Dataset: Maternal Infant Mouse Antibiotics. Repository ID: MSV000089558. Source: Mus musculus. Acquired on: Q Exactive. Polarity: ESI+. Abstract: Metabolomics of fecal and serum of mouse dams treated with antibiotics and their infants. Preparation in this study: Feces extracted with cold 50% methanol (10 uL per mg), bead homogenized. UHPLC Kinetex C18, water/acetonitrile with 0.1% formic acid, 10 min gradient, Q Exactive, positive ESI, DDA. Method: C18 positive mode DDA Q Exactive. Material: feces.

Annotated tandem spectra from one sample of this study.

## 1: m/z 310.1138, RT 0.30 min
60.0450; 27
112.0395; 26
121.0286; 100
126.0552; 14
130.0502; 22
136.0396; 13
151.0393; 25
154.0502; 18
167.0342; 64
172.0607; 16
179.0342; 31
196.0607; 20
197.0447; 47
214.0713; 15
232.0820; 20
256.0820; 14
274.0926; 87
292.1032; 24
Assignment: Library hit: N-acetylneuraminate; C11H19NO9; [M+H]+; O=C(O)C1(O)CC(O)C(N=C(C)O)C(C(O)C(O)CO)O1. Alternative with the same formula: Aceneuramic acid (CC(=O)NC(C(O)CC(=O)C(=O)O)C(O)C(O)C(O)CO). (Organic oxygen compounds > Organooxygen compounds).
Annotated peaks: 292.1032 = C11H18NO8+ loss of H2O; 274.0926 = C11H16NO7+ loss of 2 H2O; 256.0820 = C11H14NO6+ loss of 3 H2O; 232.0820 = C9H14NO6+ loss of C2H6O3; 214.0713 = C9H12NO5+ loss of C2H8O4; 197.0447 = C9H9O5+; 196.0607 = C9H10NO4+; 179.0342 = C9H7O4+; 172.0607 = C7H10NO4+; 167.0342 = C8H7O4+; 154.0502 = C7H8NO3+; 151.0393 = C8H7O3+; 136.0396 = C7H6NO2+; 130.0502 = C5H8NO3+; 126.0552 = C6H8NO2+; 121.0286 = C7H5O2+; 112.0395 = C5H6NO2+; 60.0450 = C2H6NO+

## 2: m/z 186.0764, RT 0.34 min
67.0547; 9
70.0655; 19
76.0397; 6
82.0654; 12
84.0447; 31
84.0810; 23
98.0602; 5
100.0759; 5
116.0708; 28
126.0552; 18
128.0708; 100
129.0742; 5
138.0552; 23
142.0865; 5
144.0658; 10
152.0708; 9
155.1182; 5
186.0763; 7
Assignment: Ion formula C8H12NO4+; adduct and structure open. Confidence 1.00.
Candidates, with the chance of each: 11% N-acetylglucosamine, CC(=O)NC1C(O)OC(CO)C(O)C1O as [M+H-2H2O]+; 8% CC(=O)NC1C2OCC(O2)C(O)C1O as [M+H-H2O]+; 4% N-Acetyl-D-Mannosamine, CC(=O)NC(C=O)C(O)C(O)C(O)CO as [M+H-2H2O]+; 77% other
Annotated peaks: 186.0763 = C8H12NO4+ (precursor); 144.0658 = C6H10NO3+ loss of C2H2O; 142.0865 = C7H12NO2+ loss of CO2; 138.0552 = C7H8NO2+ loss of CH4O2; 128.0708 = C6H10NO2+ loss of C2H2O2; 126.0552 = C6H8NO2+ loss of C2H4O2; 116.0708 = C5H10NO2+ loss of C3H2O2; 100.0759 = C5H10NO+ loss of C3H2O3; 98.0602 = C5H8NO+ loss of C3H4O3; 84.0810 = C5H10N+; 84.0447 = C4H6NO+; 82.0654 = C5H8N+; 76.0397 = C2H6NO2+; 70.0655 = C4H8N+; 67.0547 = C5H7+

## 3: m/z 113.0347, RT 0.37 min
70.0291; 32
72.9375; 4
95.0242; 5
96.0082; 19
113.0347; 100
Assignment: Neutral formula C4H4N2O2 ([M+H]+); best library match Uracil, SMILES O=c1cc[nH]c(=O)[nH]1. Belongs to Organoheterocyclic compounds > Diazines.
Annotated peaks: 113.0347 = C4H5N2O2+ (precursor); 96.0082 = C4H2NO2+ loss of NH3; 95.0242 = C4H3N2O+ loss of H2O; 70.0291 = C3H4NO+ loss of HNCO

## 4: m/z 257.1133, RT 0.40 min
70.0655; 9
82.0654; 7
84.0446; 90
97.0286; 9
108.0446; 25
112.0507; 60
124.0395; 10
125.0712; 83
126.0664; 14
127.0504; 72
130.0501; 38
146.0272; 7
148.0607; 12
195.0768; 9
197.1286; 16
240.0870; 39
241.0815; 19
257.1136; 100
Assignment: Ion formula C11H17N2O5+; adduct and structure open. Confidence 0.97.
Annotated peaks: 257.1136 = C11H17N2O5+ (precursor); 241.0815 = C10H13N2O5+ loss of CH4; 240.0870 = C11H14NO5+ loss of NH3; 195.0768 = C9H11N2O3+ loss of C2H6O2; 148.0607 = C5H10NO4+; 130.0501 = C5H8NO3+; 127.0504 = C5H7N2O2+; 125.0712 = C6H9N2O+; 124.0395 = C6H6NO2+; 108.0446 = C6H6NO+; 97.0286 = C5H5O2+; 84.0446 = C4H6NO+; 82.0654 = C5H8N+; 70.0655 = C4H8N+

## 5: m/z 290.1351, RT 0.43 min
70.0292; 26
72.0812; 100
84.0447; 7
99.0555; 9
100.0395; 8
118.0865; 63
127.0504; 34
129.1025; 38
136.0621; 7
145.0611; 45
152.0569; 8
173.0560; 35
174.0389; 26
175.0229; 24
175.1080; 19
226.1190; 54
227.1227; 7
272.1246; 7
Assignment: Ion C11H20N3O6+, likely [M+H]+ of C11H19N3O6; structure open. Confidence 0.98.
Candidates for C11H19N3O6 [M+H]+, with the chance of each: 14% Asp-Gly-Val, CC(C)C(NC(=O)CNC(=O)C(N)CC(=O)O)C(=O)O; 4% CC(C)C(NC(=O)CNC(=O)CC(N)C(=O)O)C(=O)O (in silico); 82% other
Annotated peaks: 272.1246 = C11H18N3O5+ loss of H2O; 226.1190 = C10H16N3O3+ loss of CH2O2 + H2O; 175.1080 = C7H15N2O3+; 175.0229 = C4H5N3O5+•; 173.0560 = C6H9N2O4+; 145.0611 = C5H9N2O3+; 129.1025 = C6H13N2O+; 127.0504 = C5H7N2O2+; 118.0865 = C5H12NO2+; 100.0395 = C4H6NO2+; 99.0555 = C4H7N2O+; 84.0447 = C4H6NO+; 72.0812 = C4H10N+; 70.0292 = C3H4NO+

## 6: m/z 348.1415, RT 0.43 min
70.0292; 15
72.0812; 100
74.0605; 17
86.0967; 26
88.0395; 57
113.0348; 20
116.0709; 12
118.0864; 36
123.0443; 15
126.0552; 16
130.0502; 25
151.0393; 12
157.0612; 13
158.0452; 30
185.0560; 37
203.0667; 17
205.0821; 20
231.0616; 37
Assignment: Ion C13H22N3O8+, likely [M+H]+ of C13H21N3O8; structure open. Confidence 0.96.
Candidates for C13H21N3O8 [M+H]+, with the chance of each: 47% Asp-Asp-Val, CC(C)C(NC(=O)C(CC(=O)O)NC(=O)C(N)CC(=O)O)C(=O)O; 53% other
Annotated peaks: 231.0616 = C8H11N2O6+; 205.0821 = C7H13N2O5+; 203.0667 = C7H11N2O5+; 185.0560 = C7H9N2O4+; 158.0452 = C6H8NO4+; 157.0612 = C6H9N2O3+; 151.0393 = C8H7O3+; 130.0502 = C5H8NO3+; 126.0552 = C6H8NO2+; 123.0443 = C7H7O2+; 118.0864 = C5H12NO2+; 116.0709 = C5H10NO2+; 113.0348 = C4H5N2O2+; 88.0395 = C3H6NO2+; 86.0967 = C5H12N+; 74.0605 = C3H8NO+; 72.0812 = C4H10N+; 70.0292 = C3H4NO+

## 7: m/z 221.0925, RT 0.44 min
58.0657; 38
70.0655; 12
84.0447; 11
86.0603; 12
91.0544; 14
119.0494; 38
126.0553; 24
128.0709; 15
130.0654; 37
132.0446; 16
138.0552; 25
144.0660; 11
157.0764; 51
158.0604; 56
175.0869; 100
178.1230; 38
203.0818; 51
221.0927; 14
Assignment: Ion C11H13N2O3+, likely [M+H]+ of C11H12N2O3; structure open. Confidence 0.93.
Candidates for C11H12N2O3 [M+H]+, with the chance of each: 28% Oxindolylalanine, NC(CC1C(=O)Nc2ccccc21)C(=O)O; 6% O=CC1CC2(O)c3ccccc3NC2(O)N1; 66% other
Annotated peaks: 221.0927 = C11H13N2O3+ (precursor); 203.0818 = C11H11N2O2+ loss of H2O; 175.0869 = C10H11N2O+ loss of CH2O2; 158.0604 = C10H8NO+ loss of CH5NO2; 157.0764 = C10H9N2+ loss of CH2O2 + H2O; 144.0660 = C6H10NO3+ loss of C5H3N; 138.0552 = C7H8NO2+ loss of C4H5NO; 132.0446 = C8H6NO+ loss of C3H7NO2; 130.0654 = C9H8N+ loss of C2H5NO3; 128.0709 = C6H10NO2+ loss of C5H3NO; 126.0553 = C6H8NO2+ loss of C5H5NO; 119.0494 = C8H7O+; 91.0544 = C7H7+; 86.0603 = C4H8NO+; 84.0447 = C4H6NO+; 70.0655 = C4H8N+; 58.0657 = C3H8N+

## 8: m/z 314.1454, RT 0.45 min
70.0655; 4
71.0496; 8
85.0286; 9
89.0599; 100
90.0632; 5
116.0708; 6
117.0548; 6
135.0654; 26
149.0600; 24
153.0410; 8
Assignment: Ion C11H24NO9+, likely [M+NH4]+ of C11H20O9; structure open. Confidence 0.98.
Annotated peaks: 149.0600 = C9H9O2+; 135.0654 = C5H11O4+; 117.0548 = C5H9O3+; 89.0599 = C4H9O2+; 85.0286 = C4H5O2+; 71.0496 = C4H7O+

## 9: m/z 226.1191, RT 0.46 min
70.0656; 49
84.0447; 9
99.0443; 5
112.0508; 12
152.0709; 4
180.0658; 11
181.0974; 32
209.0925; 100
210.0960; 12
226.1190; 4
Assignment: Ion formula C10H16N3O3+; adduct and structure open. Likely class: Carboxylic acids and derivatives. Confidence 1.00.
Annotated peaks: 226.1190 = C10H16N3O3+ (precursor); 209.0925 = C10H13N2O3+ loss of NH3; 181.0974 = C9H13N2O2+ loss of CH3NO; 180.0658 = C9H10NO3+ loss of CH6N2; 152.0709 = C8H10NO2+ loss of C2H6N2O; 112.0508 = C4H6N3O+; 99.0443 = C5H7O2+; 84.0447 = C4H6NO+; 70.0656 = C4H8N+

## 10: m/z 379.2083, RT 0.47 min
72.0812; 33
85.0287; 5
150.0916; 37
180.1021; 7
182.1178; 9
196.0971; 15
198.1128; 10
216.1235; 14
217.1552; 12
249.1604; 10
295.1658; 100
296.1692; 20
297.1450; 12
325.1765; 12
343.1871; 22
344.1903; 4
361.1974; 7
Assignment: Ion C16H31N2O8+, likely [M+H]+ of C16H30N2O8; structure open. Confidence 0.99.
Candidates for C16H30N2O8 [M+H]+, with the chance of each: 12% CC(C)C(NC(=O)C(NCC(=O)C(O)C(O)C(O)CO)C(C)C)C(=O)O (in silico); 4% CC(C)C(NC(=O)C(NCC1(O)OC(CO)C(O)C1O)C(C)C)C(=O)O (in silico); 84% other
Annotated peaks: 361.1974 = C16H29N2O7+ loss of H2O; 343.1871 = C16H27N2O6+ loss of 2 H2O; 325.1765 = C16H25N2O5+ loss of 3 H2O; 297.1450 = C14H21N2O5+ loss of C2H10O3; 295.1658 = C15H23N2O4+ loss of CH8O4; 249.1604 = C14H21N2O2+; 217.1552 = C10H21N2O3+; 216.1235 = C10H18NO4+; 198.1128 = C10H16NO3+; 196.0971 = C10H14NO3+; 182.1178 = C10H16NO2+; 180.1021 = C10H14NO2+; 150.0916 = C9H12NO+; 85.0287 = C4H5O2+; 72.0812 = C4H10N+

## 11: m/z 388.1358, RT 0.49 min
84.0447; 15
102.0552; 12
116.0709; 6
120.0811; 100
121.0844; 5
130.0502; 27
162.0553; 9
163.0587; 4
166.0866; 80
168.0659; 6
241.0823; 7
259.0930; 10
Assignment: Formula C15H21N3O9 ([M+H]+), rings plus double bonds: 7. No structure assigned.
Annotated peaks: 259.0930 = C10H15N2O6+; 241.0823 = C10H13N2O5+; 168.0659 = C8H10NO3+; 166.0866 = C9H12NO2+; 162.0553 = C9H8NO2+; 130.0502 = C5H8NO3+; 120.0811 = C8H10N+; 116.0709 = C5H10NO2+; 102.0552 = C4H8NO2+; 84.0447 = C4H6NO+

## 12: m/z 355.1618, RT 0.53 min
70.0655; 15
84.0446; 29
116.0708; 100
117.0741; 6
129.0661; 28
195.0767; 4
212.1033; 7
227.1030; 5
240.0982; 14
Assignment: Ion C15H23N4O6+, likely [M+H]+ of C15H22N4O6; structure open. Confidence 1.00.
Candidates for C15H22N4O6 [M+H]+, with the chance of each: 22% NC(=O)CCC(NC(=O)C1CCC(=O)N1)C(=O)N1CCCC1C(=O)O (in silico); 78% other
Annotated peaks: 240.0982 = C10H14N3O4+; 227.1030 = C10H15N2O4+; 212.1033 = C9H14N3O3+; 195.0767 = C9H11N2O3+; 129.0661 = C5H9N2O2+; 116.0708 = C5H10NO2+; 84.0446 = C4H6NO+; 70.0655 = C4H8N+
